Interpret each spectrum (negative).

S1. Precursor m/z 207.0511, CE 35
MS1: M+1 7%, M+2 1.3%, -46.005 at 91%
73.0292 100 C3H5O2-
161.0453 56 C6H9O5- (loss of CH2O2)
59.0135 38 C2H3O2-
127.8698 35
101.9407 25
101.0242 23 C4H5O3-
125.8731 20
162.9827 17
118.9928 16
73.9458 14
75.0029 12
117.9356 12
145.9305 11
71.0136 10 C3H3O2-
85.0295 8 C4H5O2-
78.9588 8
133.0504 8 C5H9O4- (loss of C2H2O3)
66.0012 6
131.0344 6 C5H7O4- (loss of C2H4O3)
77.0336 5
200.0691 5
119.8822 5
63.0431 5
Annotation: The ion is C7H11O7-. Eluted at 12.7 min.

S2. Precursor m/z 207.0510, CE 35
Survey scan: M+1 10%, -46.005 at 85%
73.0292 100 C3H5O2-
161.0454 52 C6H9O5- (loss of CH2O2)
127.8700 46
101.9407 35
125.8730 25
59.0136 24 C2H3O2-
118.9928 21
101.0242 21 C4H5O3-
73.9457 20
145.9304 15
75.0084 13 C2H3O3-
117.9354 13
85.0292 12 C4H5O2-
71.0135 12 C3H3O2-
162.9824 12
75.0029 11
135.0294 10 C4H7O5- (loss of C3H4O2)
162.8386 9
52.9075 6
Annotation: The ion is C7H11O7-. Eluted at 12.8 min.

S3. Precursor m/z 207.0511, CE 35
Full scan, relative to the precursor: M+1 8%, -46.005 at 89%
73.0292 100 C3H5O2-
59.0135 40 C2H3O2-
127.8698 33
161.0451 30 C6H9O5- (loss of CH2O2)
101.9407 29
73.9458 21
101.0241 20 C4H5O3-
118.9927 18
125.8731 17
162.9823 14
162.8391 12
75.0029 11
75.0085 11 C2H3O3-
117.9355 8
71.0136 7 C3H3O2-
145.9304 7
94.9654 6
85.0294 5 C4H5O2-
Annotation: The ion is C7H11O7-. Eluted at 12.9 min.

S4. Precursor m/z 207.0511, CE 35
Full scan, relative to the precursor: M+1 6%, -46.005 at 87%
73.0292 100 C3H5O2-
161.0454 52 C6H9O5- (loss of CH2O2)
101.9407 50
59.0135 36 C2H3O2-
127.8698 34
73.9458 25
101.0242 21 C4H5O3-
125.8731 19
118.9927 18
162.9824 17
117.9354 13
135.0297 10 C4H7O5- (loss of C3H4O2)
145.9305 10
162.8388 9
75.0085 9 C2H3O3-
71.0134 9 C3H3O2-
75.0029 9
85.0292 8 C4H5O2-
74.9536 7
184.0412 6
174.0635 6
Annotation: The ion is C7H11O7-. Eluted at 13.0 min.

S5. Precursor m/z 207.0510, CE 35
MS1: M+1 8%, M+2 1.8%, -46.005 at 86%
73.0292 100 C3H5O2-
161.0454 43 C6H9O5- (loss of CH2O2)
101.9407 39
127.8699 36
59.0135 33 C2H3O2-
145.9304 23
117.9356 23
118.9928 22
101.0242 20 C4H5O3-
73.9458 20
125.8730 18
75.0030 13
135.0296 11 C4H7O5- (loss of C3H4O2)
71.0137 10 C3H3O2-
162.9828 9
162.8390 8
75.0085 8 C2H3O3-
171.9649 7
77.1060 7
89.9194 7
89.0240 6 C3H5O3-
57.9509 6
62.9915 6
Annotation: The ion is C7H11O7-. Eluted at 13.1 min.

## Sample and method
Organism or sample type: Homo sapiens
Instrument: Thermo Fusion Tribrid Orbitrap
Run details: material: colon biopsy; treatment: none (non-IBD control); clinical group: non-IBD control; sample source: Biopsy; factor: Control; chromatography: Reversed phase; ACQUITY UPLC CSH C18 (100 x 1 mm, 1.7 um)
Data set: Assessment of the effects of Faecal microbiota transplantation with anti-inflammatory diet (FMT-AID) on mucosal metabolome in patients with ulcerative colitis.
